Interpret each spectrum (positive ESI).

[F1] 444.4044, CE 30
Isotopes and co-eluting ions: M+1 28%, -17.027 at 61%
+++ [>30%]: 89.0606	133.0862	203.1282 [C10H19O4+]. ++ [10-30%]: 57.0708 [C4H9+]	71.0862 [C5H11+]	73.0292 [C3H5O2+]	87.0450 [C4H7O2+]	121.1012 [C9H13+]	139.1119 [C9H15O+]	177.1119	185.1179 [C10H17O3+]	359.0297. + [<10%]: 69.0706 [C5H9+]	80.0551	91.0580	102.0682	107.0712 [C4H11O3+]	124.0816	149.1171 [C7H17O3+]	155.0990	204.1321	221.1404.
Assignment: Ion C26H54NO4+, likely [M+NH4]+ of C26H50O4; structure open. Class: Fatty Acyls. Confidence 0.99. Observed at 33.8 min.
Candidates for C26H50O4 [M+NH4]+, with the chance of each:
Dioctyl sebacate, CCCCCCCCOC(=O)CCCCCCCCC(=O)OCCCCCCCC 25%
bis (2ethylhexyl) sebacate, CCCCC(CC)COC(=O)CCCCCCCCC(=O)OCC(CC)CCCC 11%
bis(6-methylheptyl) decanedioate, CC(C)CCCCCOC(=O)CCCCCCCCC(=O)OCCCCCC(C)C 7%
not listed 57%

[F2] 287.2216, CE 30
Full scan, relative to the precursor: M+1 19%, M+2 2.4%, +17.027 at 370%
+++ [>30%]: 69.0707 [C5H9+]	111.1175 [C8H15+ (C8H16O4 lost)]. + [<10%]: 112.1207.
Assignment: Neutral formula C16H30O4 ([M+H]+); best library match 2,2,4-Trimethyl-1,3-pentadienol diisobutyrate, SMILES CC(C)C(=O)OCC(C)(C)C(OC(=O)C(C)C)C(C)C. Class: Carboxylic acids and derivatives. Observed at 34.1 min.

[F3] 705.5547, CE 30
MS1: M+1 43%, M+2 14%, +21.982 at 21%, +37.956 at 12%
+++ [>30%]: 236.2385 [C16H30N+]	352.3221 [C22H42NO2+]	546.5266 [C36H68NO2+ (C2H10NO5P lost)]	547.5289	564.5327. ++ [10-30%]: 57.0707 [C4H9+]	78.0731	79.9818	83.0862 [C6H11+]	95.0861 [C7H11+]	100.9507	135.0894	163.8953	184.0746 [C5H15NO4P+]	237.2407	264.2697 [C18H34N+]	563.5022	565.5314 [C35H69N2O3+ (C3H9O4P lost)].
Assignment: Composition C38H78N2O7P+; not identified further. Class: Organic phosphoric acids and derivatives. Confidence 0.94. Observed at 33.6 min.

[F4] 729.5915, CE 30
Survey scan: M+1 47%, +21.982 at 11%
+++ [>30%]: 184.0739 [C5H15NO4P+]. ++ [10-30%]: 185.0774. + [<10%]: 86.0971 [C5H12N+]	186.0788.
Assignment: Level 3: SM 36:2;O2 | C41H81N2O6P | [M+H]+. Only the total of carbons and double bonds is known. Observed at 33.5 min.

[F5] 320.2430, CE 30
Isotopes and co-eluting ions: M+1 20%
+++ [>30%]: 111.1175 [C8H15+]. ++ [10-30%]: 69.0708 [C5H9+]	112.1211	129.1279 [C8H17O+ (C8H17NO4 lost)]	199.1699 [C12H23O2+ (C4H11NO3 lost)]. + [<10%]: 90.9773	122.9250	130.8581	149.0239.
Assignment: Ion C16H34NO5+, likely [M+NH4]+ of C16H30O5; structure open. Confidence 0.95. Observed at 33.9 min.

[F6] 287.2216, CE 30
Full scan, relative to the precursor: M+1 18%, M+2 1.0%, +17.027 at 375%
+++ [>30%]: 69.0708 [C5H9+]	111.1175 [C8H15+ (C8H16O4 lost)]. + [<10%]: 112.1208.
Assignment: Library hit: 2,2,4-Trimethyl-1,3-pentadienol diisobutyrate; C16H30O4; [M+H]+; CC(C)C(=O)OCC(C)(C)C(OC(=O)C(C)C)C(C)C. A positional isomer or stereoisomer could give the same spectrum. Compound class: Carboxylic acids and derivatives. Observed at 33.5 min.

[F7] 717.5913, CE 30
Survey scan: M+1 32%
+++ [>30%]: 184.0738 [C5H15NO4P+]. + [<10%]: 81.0706 [C6H9+]	86.0970 [C5H12N+]	95.0862 [C7H11+]	121.1013	125.0002	185.0778	197.0810	575.5035	576.5036.
Assignment: Lipid: SM 35:1;O2 (C40H81N2O6P, [M+H]+). Only the total of carbons and double bonds is known. Observed at 33.3 min.

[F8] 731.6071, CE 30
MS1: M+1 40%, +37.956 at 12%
+++ [>30%]: 184.0737 [C5H15NO4P+]. + [<10%]: 86.0971 [C5H12N+]	185.0772.
Assignment: sphingomyelin; SM 36:1;O2; C41H83N2O6P; [M+H]+. Observed at 34.1 min.

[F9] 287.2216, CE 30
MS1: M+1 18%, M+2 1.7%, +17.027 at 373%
+++ [>30%]: 69.0708 [C5H9+]	111.1175 [C8H15+ (C8H16O4 lost)]. + [<10%]: 112.1208.
Assignment: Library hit: 2,2,4-Trimethyl-1,3-pentadienol diisobutyrate; C16H30O4; [M+H]+; C(OC(=O)C(C)C)C(C)(C)C(OC(=O)C(C)C)C(C)C. A positional isomer or stereoisomer could give the same spectrum. Belongs to Carboxylic acids and derivatives. Observed at 33.2 min.

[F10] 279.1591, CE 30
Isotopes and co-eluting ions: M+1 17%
+++ [>30%]: 149.0237 [C8H5O3+ (C8H18O lost)]. + [<10%]: 57.0708 [C4H9+]	135.9456	150.0270	153.9562	160.9894	177.9929	179.0002	191.0706 [C11H11O3+ (C5H12O lost)]	209.0814 [C11H13O4+ (C5H10 lost)]	221.0471.
Assignment: Ion C16H23O4+, likely [M+H]+ of C16H22O4; structure open. Class: Benzene and substituted derivatives. Confidence 1.00. Observed at 34.1 min.
Candidates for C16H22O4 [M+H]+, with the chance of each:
Dibutyl phthalate, CCCCOC(=O)c1ccccc1C(=O)OCCCC 30%
Diisobutyl phthalate, CC(C)COC(=O)c1ccccc1C(=O)OCC(C)C 9%
not listed 61%

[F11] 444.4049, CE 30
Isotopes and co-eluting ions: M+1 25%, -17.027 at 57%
+++ [>30%]: 89.0606	133.0863	203.1284 [C10H19O4+]. ++ [10-30%]: 57.0707 [C4H9+]	69.0706 [C5H9+]	71.0863 [C5H11+]	80.0554	102.0685	121.1013 [C9H13+]	139.1124 [C9H15O+]	177.1124	204.1317. + [<10%]: 73.0292 [C3H5O2+]	73.0657 [C4H9O+]	87.0448 [C4H7O2+]	149.1177 [C7H17O3+]	185.1183 [C10H17O3+]	203.0972	207.7877	224.9386	357.2634	359.0267.
Assignment: Ion C26H54NO4+, likely [M+NH4]+ of C26H50O4; structure open. Class: Fatty Acyls. Confidence 0.99. Observed at 33.4 min.
Candidates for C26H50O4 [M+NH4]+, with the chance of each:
Dioctyl sebacate, CCCCCCCCOC(=O)CCCCCCCCC(=O)OCCCCCCCC 25%
bis (2ethylhexyl) sebacate, CCCCC(CC)COC(=O)CCCCCCCCC(=O)OCC(CC)CCCC 11%
bis(6-methylheptyl) decanedioate, CC(C)CCCCCOC(=O)CCCCCCCCC(=O)OCCCCCC(C)C 7%
not listed 57%

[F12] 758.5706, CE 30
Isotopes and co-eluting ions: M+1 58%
+++ [>30%]: 184.0739 [C5H15NO4P+]. + [<10%]: 86.0973 [C5H12N+]	185.0774.
Assignment: Lipid: PC 34:2 (C42H80NO8P, [M+H]+). Only the total of carbons and double bonds is known. Observed at 33.5 min.

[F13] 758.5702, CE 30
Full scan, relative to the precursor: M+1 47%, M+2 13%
+++ [>30%]: 184.0737 [C5H15NO4P+]. + [<10%]: 86.0973 [C5H12N+]	185.0773.
Assignment: PC 34:2, C42H80NO8P, [M+H]+; phosphatidylcholine by its class-specific fragments. Observed at 33.3 min.

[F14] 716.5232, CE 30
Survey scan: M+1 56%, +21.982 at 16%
+++ [>30%]: 184.0737 [C5H15NO4P+]	575.5034 [C37H67O4+ (C2H8NO4P lost)]. ++ [10-30%]: 67.0550 [C5H7+]	69.0707 [C5H9+]	81.0708 [C6H9+]	83.0863 [C6H11+]	95.0861 [C7H11+]	97.1018 [C7H13+]	109.1019 [C8H13+]	121.1016 [C9H13+]	135.1172 [C10H15+]	576.5047. + [<10%]: 55.0550 [C4H7+]	71.0862	86.0970 [C5H12N+]	107.0863 [C8H11+]	111.1174 [C8H15+]	123.1169 [C9H15+]	153.1267	237.2218 [C16H29O+]	265.2532 [C18H33O+]	446.1840.
Assignment: Composition C39H75NO8P+; not identified further. Class: Glycerophospholipids. Confidence 1.00. Observed at 33.3 min.

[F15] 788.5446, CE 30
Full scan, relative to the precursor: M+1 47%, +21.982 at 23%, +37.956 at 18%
+++ [>30%]: 69.0708 [C5H9+]	81.0706 [C6H9+]	95.0862 [C7H11+]	265.2524 [C18H33O+]	603.5345	604.5373. ++ [10-30%]: 57.0708 [C4H9+]	67.0550 [C5H7+]	83.0862 [C6H11+]	93.0706 [C7H9+]	97.1018 [C7H13+]	109.1022 [C8H13+]	111.1176 [C8H15+]	121.1019 [C9H13+]	123.1172 [C9H15+]	135.1175 [C10H15+]	149.1331 [C11H17+]	247.2431 [C18H31+]	339.2892	352.2867 [C21H38NO3+]. + [<10%]: 107.0866 [C8H11+]	388.8164.
Assignment: Level 3: PS 36:2 | C42H78NO10P | [M+H]+. Sum composition; the individual chains are not resolved. Observed at 33.3 min.

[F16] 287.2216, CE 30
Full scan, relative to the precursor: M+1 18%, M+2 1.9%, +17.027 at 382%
+++ [>30%]: 69.0707 [C5H9+]	111.1174 [C8H15+ (C8H16O4 lost)]. + [<10%]: 112.1207.
Assignment: Neutral formula C16H30O4 ([M+H]+); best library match 2,2,4-Trimethyl-1,3-pentadienol diisobutyrate, SMILES CC(C)C(=O)OCC(C)(C)C(OC(=O)C(C)C)C(C)C. (Carboxylic acids and derivatives). Observed at 33.8 min.

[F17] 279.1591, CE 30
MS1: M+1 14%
+++ [>30%]: 149.0237 [C8H5O3+ (C8H18O lost)]. ++ [10-30%]: 209.0812 [C11H13O4+ (C5H10 lost)]. + [<10%]: 57.0708 [C4H9+]	135.9457	150.0270	153.9562	160.9901	177.9926	179.0004	191.0707 [C11H11O3+ (C5H12O lost)]	221.0475.
Assignment: Ion C16H23O4+, likely [M+H]+ of C16H22O4; structure open. Class: Benzene and substituted derivatives. Confidence 1.00. Observed at 33.9 min.
Candidates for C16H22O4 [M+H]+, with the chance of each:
Dibutyl phthalate, CCCCOC(=O)c1ccccc1C(=O)OCCCC 30%
Diisobutyl phthalate, CC(C)COC(=O)c1ccccc1C(=O)OCC(C)C 9%
not listed 61%

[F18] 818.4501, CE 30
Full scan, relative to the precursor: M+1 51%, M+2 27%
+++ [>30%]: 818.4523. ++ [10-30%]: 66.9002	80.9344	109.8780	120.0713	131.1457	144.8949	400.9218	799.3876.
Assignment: No annotation. Observed at 34.0 min.

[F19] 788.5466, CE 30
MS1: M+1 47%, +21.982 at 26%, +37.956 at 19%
+++ [>30%]: 81.0707 [C6H9+]	95.0863 [C7H11+]	109.1021 [C8H13+]	603.5331	604.5378. ++ [10-30%]: 57.0708 [C4H9+]	67.0550 [C5H7+]	69.0708 [C5H9+]	71.0861 [C5H11+]	83.0863 [C6H11+]	85.1020 [C6H13+]	97.1018 [C7H13+]	120.9663	121.1017 [C9H13+]	123.1175 [C9H15+]	135.1173 [C10H15+]	149.1331 [C11H17+]	164.0089	184.0735	265.2531 [C18H33O+]	352.2822	647.5037 [C36H72O7P+ (C6H7NO3 lost)].
Assignment: PS 36:2, C42H78NO10P, [M+H]+; phosphatidylserine by its class-specific fragments. Sum composition; the individual chains are not resolved. Observed at 33.9 min.

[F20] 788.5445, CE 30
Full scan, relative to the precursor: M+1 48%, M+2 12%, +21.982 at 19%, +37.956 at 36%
+++ [>30%]: 81.0705 [C6H9+]	83.0862 [C6H11+]	95.0862 [C7H11+]	603.5333	604.5356. ++ [10-30%]: 57.0707 [C4H9+]	66.9472	67.0550 [C5H7+]	69.0707 [C5H9+]	70.0760	79.0549 [C6H7+]	97.1019 [C7H13+]	109.1017 [C8H13+]	121.1013 [C9H13+]	125.9503	135.1172 [C10H15+]	265.2526 [C18H33O+]	439.4135	523.9236.
Assignment: Lipid: PS 36:2 (C42H78NO10P, [M+H]+). Only the total of carbons and double bonds is known. Observed at 34.1 min.

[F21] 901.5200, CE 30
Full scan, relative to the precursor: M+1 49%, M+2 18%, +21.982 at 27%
+++ [>30%]: 298.9929 [C6H13KO9P+]. ++ [10-30%]: 81.0706 [C6H9+]	111.1177 [C8H15+]	304.7256	316.9948	341.3054 [C21H41O3+]	603.5412	723.7459	901.5142 [C45H83KO13P+ precursor].
Assignment: [M+K]+ of PI 36:2, C45H83O13P. Another ion of the same compound would help confirm this. Confidence 0.90. Observed at 33.2 min.

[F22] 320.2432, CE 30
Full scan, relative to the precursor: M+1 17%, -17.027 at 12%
+++ [>30%]: 111.1175 [C8H15+]. ++ [10-30%]: 69.0708 [C5H9+]	122.9251	129.1278 [C8H17O+ (C8H17NO4 lost)]	149.0239. + [<10%]: 106.9512	109.1016 [C8H13+]	112.1212	199.1701 [C12H23O2+ (C4H11NO3 lost)].
Assignment: Ion C16H34NO5+, likely [M+NH4]+ of C16H30O5; structure open. Confidence 0.95. Observed at 34.2 min.

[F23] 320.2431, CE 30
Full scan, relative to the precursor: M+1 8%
+++ [>30%]: 111.1175 [C8H15+]. ++ [10-30%]: 69.0708 [C5H9+]	129.1280 [C8H17O+ (C8H17NO4 lost)]	199.1708. + [<10%]: 71.0864	109.1013	112.1207	122.9249	149.0238	291.0371.
Assignment: Ion C16H34NO5+, likely [M+NH4]+ of C16H30O5; structure open. Confidence 0.96. Observed at 33.5 min.

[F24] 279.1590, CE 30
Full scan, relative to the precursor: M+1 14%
+++ [>30%]: 149.0237 [C8H5O3+ (C8H18O lost)]. ++ [10-30%]: 209.0814 [C11H13O4+ (C5H10 lost)]. + [<10%]: 57.0708 [C4H9+]	135.9457	150.0271	153.9563	160.9902	167.0339	179.0006	191.0707 [C11H11O3+ (C5H12O lost)]	221.0471.
Assignment: Ion C16H23O4+, likely [M+H]+ of C16H22O4; structure open. Class: Benzene and substituted derivatives. Confidence 1.00. Observed at 33.3 min.
Candidates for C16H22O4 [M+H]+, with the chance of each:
Dibutyl phthalate, CCCCOC(=O)c1ccccc1C(=O)OCCCC 30%
Diisobutyl phthalate, CC(C)COC(=O)c1ccccc1C(=O)OCC(C)C 9%
not listed 61%

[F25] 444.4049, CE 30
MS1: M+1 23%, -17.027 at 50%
+++ [>30%]: 89.0605	133.0864	203.1283 [C10H19O4+]. ++ [10-30%]: 57.0707 [C4H9+]	71.0860 [C5H11+]	73.0292 [C3H5O2+]	80.0555	87.0448 [C4H7O2+]	102.0682	139.1122 [C9H15O+]	177.1126	185.1180 [C10H17O3+]	359.0300. + [<10%]: 69.0709 [C5H9+]	84.0221	121.1014 [C9H13+]	124.0808	142.0923	149.1179 [C7H17O3+]	204.1323	302.8031	332.3188.
Assignment: Ion C26H54NO4+, likely [M+NH4]+ of C26H50O4; structure open. Class: Fatty Acyls. Confidence 0.98. Observed at 34.1 min.
Candidates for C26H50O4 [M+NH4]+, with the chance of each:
Dioctyl sebacate, CCCCCCCCOC(=O)CCCCCCCCC(=O)OCCCCCCCC 25%
bis (2ethylhexyl) sebacate, CCCCC(CC)COC(=O)CCCCCCCCC(=O)OCC(CC)CCCC 11%
bis(6-methylheptyl) decanedioate, CC(C)CCCCCOC(=O)CCCCCCCCC(=O)OCCCCCC(C)C 7%
not listed 57%

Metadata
Study organism: Reticulitermes speratus
Acquired on: Q Exactive
Sample: tissue: Secondary queen midgut content; sex: female; organism: Reticulitermes speratus
